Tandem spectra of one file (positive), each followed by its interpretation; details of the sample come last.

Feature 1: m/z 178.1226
58.066 192 C3H8N+
62.975 27
88.021 205
91.054 135 C7H7+ (loss of C4H9NO)
119.049 539 C8H7O+ (loss of C3H9N)
155.976 109
172.952 45
178.123 999 C11H16NO+ (precursor)
Call: Ion formula C11H16NO+; adduct and structure open. (p = 1.00). RT = 1.9 min.
Ranked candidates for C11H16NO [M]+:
(3-formylphenyl)methyl-trimethylazanium, C[N+](C)(C)Cc1cccc(C=O)c1: 0.34
(2-formylphenyl)methyl-trimethylazanium, C[N+](C)(C)Cc1ccccc1C=O: 0.27
trimethyl(phenacyl)azanium, C[N+](C)(C)CC(=O)c1ccccc1: 0.16
(4-formylphenyl)methyl-trimethylazanium, C[N+](C)(C)Cc1ccc(C=O)cc1: 0.04
other: 0.19

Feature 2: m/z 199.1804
72.045 38
74.097 999 C4H12N+
100.076 256 C5H10NO+ (loss of C6H13N)
128.951 46
146.962 41
176.980 364
195.130 36
199.180 324 C11H23N2O+ (precursor)
Call: C11H23N2O+; most likely C11H22N2O as [M+H]+. No structure assigned. (p = 0.95). RT = 2.0 min.
Ranked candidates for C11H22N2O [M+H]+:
3-cyclohexyl-1,1-diethylurea, CCN(CC)C(=O)NC1CCCCC1: 0.21
other: 0.79

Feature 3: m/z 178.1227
58.066 205 C3H8N+
88.022 194
91.054 198 C7H7+ (loss of C4H9NO)
105.070 42 C8H9+ (loss of C3H7NO)
107.049 45 C7H7O+ (loss of C4H9N)
119.049 466 C8H7O+ (loss of C3H9N)
133.065 129 C9H9O+ (loss of C2H7N)
155.975 64
161.096 504 C11H13O+ (loss of NH3)
178.123 999 C11H16NO+ (precursor)
Call: C11H16NO+; most likely C11H15NO as [M+H]+. No structure assigned. (p = 0.79). RT = 2.4 min.
Ranked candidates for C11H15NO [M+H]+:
1-(3-methyl-2,3-dihydro-1-benzofuran-2-yl)ethanamine, CC(N)C1Oc2ccccc2C1C: 0.08
1-(2,3-dihydro-1-benzofuran-3-yl)propan-1-amine, CCC(N)C1COc2ccccc21: 0.03
other: 0.89

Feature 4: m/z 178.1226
58.066 229 C3H8N+
88.022 255
91.054 118 C7H7+ (loss of C4H9NO)
119.049 601 C8H7O+ (loss of C3H9N)
141.919 32
146.993 34
155.975 191
172.952 145
178.123 999 C11H16NO+ (precursor)
Call: Ion formula C11H16NO+; adduct and structure open. (p = 1.00). RT = 3.0 min.
Ranked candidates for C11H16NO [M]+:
trimethyl(phenacyl)azanium, C[N+](C)(C)CC(=O)c1ccccc1: 0.23
(3-formylphenyl)methyl-trimethylazanium, C[N+](C)(C)Cc1cccc(C=O)c1: 0.18
(2-formylphenyl)methyl-trimethylazanium, C[N+](C)(C)Cc1ccccc1C=O: 0.17
(4-formylphenyl)methyl-trimethylazanium, C[N+](C)(C)Cc1ccc(C=O)cc1: 0.04
other: 0.38

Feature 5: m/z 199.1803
69.960 38
74.097 999 C4H12N+
83.086 56 C6H11+
100.076 292 C5H10NO+ (loss of C6H13N)
118.943 54
128.043 45
176.981 281
194.992 56
199.181 427 C11H23N2O+ (precursor)
Call: C11H23N2O+; most likely C11H22N2O as [M+H]+. No structure assigned. (p = 0.94). RT = 1.5 min.
Ranked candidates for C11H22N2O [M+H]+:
3-cyclohexyl-1,1-diethylurea, CCN(CC)C(=O)NC1CCCCC1: 0.21
other: 0.79

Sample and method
Instrument: Q Exactive
Run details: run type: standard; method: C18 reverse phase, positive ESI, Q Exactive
Title: ONR Primary Bile acids
Tags: GNPS, Metabolomics, Bile acids
